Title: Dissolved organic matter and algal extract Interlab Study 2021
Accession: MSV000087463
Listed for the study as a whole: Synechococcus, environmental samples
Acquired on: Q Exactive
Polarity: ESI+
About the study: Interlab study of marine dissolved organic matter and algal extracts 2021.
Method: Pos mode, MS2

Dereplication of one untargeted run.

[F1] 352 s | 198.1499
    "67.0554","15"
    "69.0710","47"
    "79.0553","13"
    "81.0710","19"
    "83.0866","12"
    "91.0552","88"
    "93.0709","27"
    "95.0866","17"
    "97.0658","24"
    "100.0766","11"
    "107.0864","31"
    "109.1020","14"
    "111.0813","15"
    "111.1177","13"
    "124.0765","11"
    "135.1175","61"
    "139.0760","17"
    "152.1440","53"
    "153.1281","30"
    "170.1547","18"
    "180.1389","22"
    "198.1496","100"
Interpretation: Ion formula C11H20NO2+; adduct and structure open.
Peak assignments: m/z 67.0554 C5H7+; m/z 69.0710 C5H9+; m/z 79.0553 C6H7+; m/z 81.0710 C6H9+; m/z 83.0866 C6H11+; m/z 91.0552 C7H7+; m/z 93.0709 C7H9+; m/z 95.0866 C7H11+; m/z 97.0658 C6H9O+; m/z 100.0766 C5H10NO+; m/z 107.0864 C8H11+; m/z 109.1020 C8H13+; m/z 111.0813 C7H11O+; m/z 111.1177 C8H15+; m/z 124.0765 C7H10NO+; m/z 135.1175 C10H15+; m/z 139.0760 C8H11O2+; m/z 152.1440 C10H18N+; m/z 153.1281 C10H17O+; m/z 170.1547 C10H20NO+; m/z 180.1389 C11H18NO+; m/z 198.1496 precursor

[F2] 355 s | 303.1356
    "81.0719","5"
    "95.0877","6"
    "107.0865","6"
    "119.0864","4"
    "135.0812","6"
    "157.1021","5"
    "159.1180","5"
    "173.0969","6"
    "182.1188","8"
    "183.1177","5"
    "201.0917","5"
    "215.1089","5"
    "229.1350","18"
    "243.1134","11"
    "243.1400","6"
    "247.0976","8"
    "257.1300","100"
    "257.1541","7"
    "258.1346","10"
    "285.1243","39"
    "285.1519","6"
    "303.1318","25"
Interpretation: Ion formula C16H19N2O4+; adduct and structure open.
Peak assignments: m/z 107.0865 C8H11+; m/z 119.0864 C9H11+; m/z 157.1021 C12H13+; m/z 159.1180 C12H15+; m/z 173.0969 C12H13O+; m/z 182.1188 C10H16NO2+; m/z 183.1177 C14H15+; m/z 201.0917 C13H13O2+; m/z 215.1089 C14H15O2+; m/z 229.1350 C14H17N2O+; m/z 243.1134 C14H15N2O2+; m/z 247.0976 C14H15O4+; m/z 257.1300 C15H17N2O2+; m/z 285.1243 C16H17N2O3+

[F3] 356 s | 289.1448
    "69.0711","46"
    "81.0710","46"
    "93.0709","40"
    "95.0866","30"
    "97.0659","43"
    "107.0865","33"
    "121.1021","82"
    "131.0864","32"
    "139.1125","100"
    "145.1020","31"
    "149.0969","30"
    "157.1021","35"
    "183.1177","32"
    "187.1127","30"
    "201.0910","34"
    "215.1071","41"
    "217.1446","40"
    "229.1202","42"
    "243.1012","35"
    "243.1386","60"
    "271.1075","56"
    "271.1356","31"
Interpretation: Ion formula C17H21O4+; adduct and structure open.
Peak assignments: m/z 69.0711 C5H9+; m/z 81.0710 C6H9+; m/z 93.0709 C7H9+; m/z 95.0866 C7H11+; m/z 97.0659 C6H9O+; m/z 107.0865 C8H11+; m/z 131.0864 C10H11+; m/z 139.1125 C9H15O+; m/z 145.1020 C11H13+; m/z 149.0969 C10H13O+; m/z 157.1021 C12H13+; m/z 183.1177 C14H15+; m/z 187.1127 C13H15O+; m/z 201.0910 C13H13O2+; m/z 215.1071 C14H15O2+; m/z 243.1386 C16H19O2+; m/z 271.1356 C17H19O3+

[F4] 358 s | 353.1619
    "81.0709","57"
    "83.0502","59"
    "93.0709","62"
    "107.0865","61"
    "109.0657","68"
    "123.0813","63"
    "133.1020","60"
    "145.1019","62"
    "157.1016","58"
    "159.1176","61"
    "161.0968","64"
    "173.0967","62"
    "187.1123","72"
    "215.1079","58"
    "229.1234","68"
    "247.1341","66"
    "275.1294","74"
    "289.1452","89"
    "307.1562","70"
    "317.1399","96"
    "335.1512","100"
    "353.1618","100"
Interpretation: Ion C18H25O7+, likely [M+H]+ of C18H24O7; structure open.
Ranked candidates for C18H24O7 [M+H]+: CC1C(=O)OC2CC34C5CC(C(C)(C)C)C3C(O)OC4(C(=O)O5)C21O, p=0.08; C=C(C)C1C2OC(=O)C1C1(O)C3OC3C3(CCC(C)(O)O3)C1(C)C2O, p=0.06; none of these, p=0.86
Peak assignments: m/z 81.0709 C6H9+; m/z 83.0502 C5H7O+; m/z 93.0709 C7H9+; m/z 107.0865 C8H11+; m/z 109.0657 C7H9O+; m/z 145.1019 C11H13+; m/z 157.1016 C12H13+; m/z 159.1176 C12H15+; m/z 161.0968 C11H13O+; m/z 173.0967 C12H13O+; m/z 187.1123 C13H15O+; m/z 215.1079 C14H15O2+; m/z 229.1234 C15H17O2+; m/z 247.1341 C15H19O3+; m/z 275.1294 C16H19O4+; m/z 289.1452 C17H21O4+; m/z 307.1562 C17H23O5+; m/z 317.1399 C18H21O5+; m/z 335.1512 C18H23O6+; m/z 353.1618 precursor

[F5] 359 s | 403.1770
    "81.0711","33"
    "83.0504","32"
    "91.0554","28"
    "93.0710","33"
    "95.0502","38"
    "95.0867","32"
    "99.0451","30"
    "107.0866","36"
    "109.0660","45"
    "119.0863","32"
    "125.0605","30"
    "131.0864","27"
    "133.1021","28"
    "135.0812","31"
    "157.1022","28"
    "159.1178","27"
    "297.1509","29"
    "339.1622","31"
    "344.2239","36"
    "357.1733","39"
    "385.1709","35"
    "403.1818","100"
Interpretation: Ion formula C22H27O7+; adduct and structure open.
Peak assignments: m/z 81.0711 C6H9+; m/z 83.0504 C5H7O+; m/z 91.0554 C7H7+; m/z 93.0710 C7H9+; m/z 95.0502 C6H7O+; m/z 95.0867 C7H11+; m/z 99.0451 C5H7O2+; m/z 107.0866 C8H11+; m/z 109.0660 C7H9O+; m/z 119.0863 C9H11+; m/z 125.0605 C7H9O2+; m/z 131.0864 C10H11+; m/z 157.1022 C12H13+; m/z 159.1178 C12H15+; m/z 297.1509 C19H21O3+; m/z 339.1622 C21H23O4+; m/z 357.1733 C21H25O5+; m/z 403.1818 precursor

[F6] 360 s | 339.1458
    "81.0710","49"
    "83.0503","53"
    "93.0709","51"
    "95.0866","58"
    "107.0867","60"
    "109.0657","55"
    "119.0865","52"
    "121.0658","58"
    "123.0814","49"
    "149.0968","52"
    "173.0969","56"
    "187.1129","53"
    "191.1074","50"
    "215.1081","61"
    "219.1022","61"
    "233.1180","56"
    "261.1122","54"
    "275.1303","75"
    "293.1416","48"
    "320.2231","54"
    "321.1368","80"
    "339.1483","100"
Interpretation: Ion C17H23O7+, likely [M+H]+ of C17H22O7; structure open.
Peak assignments: m/z 81.0710 C6H9+; m/z 83.0503 C5H7O+; m/z 93.0709 C7H9+; m/z 95.0866 C7H11+; m/z 107.0867 C8H11+; m/z 109.0657 C7H9O+; m/z 119.0865 C9H11+; m/z 121.0658 C8H9O+; m/z 149.0968 C10H13O+; m/z 173.0969 C12H13O+; m/z 187.1129 C13H15O+; m/z 191.1074 C12H15O2+; m/z 215.1081 C14H15O2+; m/z 219.1022 C13H15O3+; m/z 233.1180 C14H17O3+; m/z 261.1122 C15H17O4+; m/z 275.1303 C16H19O4+; m/z 293.1416 C16H21O5+; m/z 321.1368 C17H21O6+; m/z 339.1483 precursor

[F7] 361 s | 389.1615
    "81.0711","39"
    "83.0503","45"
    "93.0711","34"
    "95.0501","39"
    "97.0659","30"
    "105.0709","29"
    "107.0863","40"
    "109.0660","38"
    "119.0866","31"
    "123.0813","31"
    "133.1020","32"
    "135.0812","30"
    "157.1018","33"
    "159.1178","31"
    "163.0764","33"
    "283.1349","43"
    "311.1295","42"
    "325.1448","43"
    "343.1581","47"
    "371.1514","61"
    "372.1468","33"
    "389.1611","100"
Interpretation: Ion formula C21H25O7+; adduct and structure open.
Peak assignments: m/z 81.0711 C6H9+; m/z 83.0503 C5H7O+; m/z 93.0711 C7H9+; m/z 95.0501 C6H7O+; m/z 97.0659 C6H9O+; m/z 105.0709 C8H9+; m/z 107.0863 C8H11+; m/z 109.0660 C7H9O+; m/z 119.0866 C9H11+; m/z 157.1018 C12H13+; m/z 159.1178 C12H15+; m/z 163.0764 C10H11O2+; m/z 283.1349 C18H19O3+; m/z 311.1295 C19H19O4+; m/z 325.1448 C20H21O4+; m/z 343.1581 C20H23O5+; m/z 371.1514 C21H23O6+; m/z 389.1611 precursor

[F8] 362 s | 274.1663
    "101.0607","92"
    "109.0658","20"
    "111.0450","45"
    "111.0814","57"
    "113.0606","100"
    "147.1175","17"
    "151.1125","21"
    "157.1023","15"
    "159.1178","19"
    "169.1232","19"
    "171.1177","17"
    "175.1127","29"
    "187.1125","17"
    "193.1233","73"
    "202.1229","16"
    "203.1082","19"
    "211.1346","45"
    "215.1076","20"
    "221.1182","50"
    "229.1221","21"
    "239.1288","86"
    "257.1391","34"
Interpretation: Ion formula C13H24NO5+; adduct and structure open.
Peak assignments: m/z 101.0607 C5H9O2+; m/z 109.0658 C7H9O+; m/z 111.0450 C6H7O2+; m/z 111.0814 C7H11O+; m/z 113.0606 C6H9O2+; m/z 147.1175 C11H15+; m/z 151.1125 C10H15O+; m/z 157.1023 C12H13+; m/z 159.1178 C12H15+; m/z 169.1232 C10H17O2+; m/z 175.1127 C12H15O+; m/z 193.1233 C12H17O2+; m/z 202.1229 C13H16NO+; m/z 203.1082 C13H15O2+; m/z 211.1346 C12H19O3+; m/z 221.1182 C13H17O3+; m/z 239.1288 C13H19O4+; m/z 257.1391 C13H21O5+
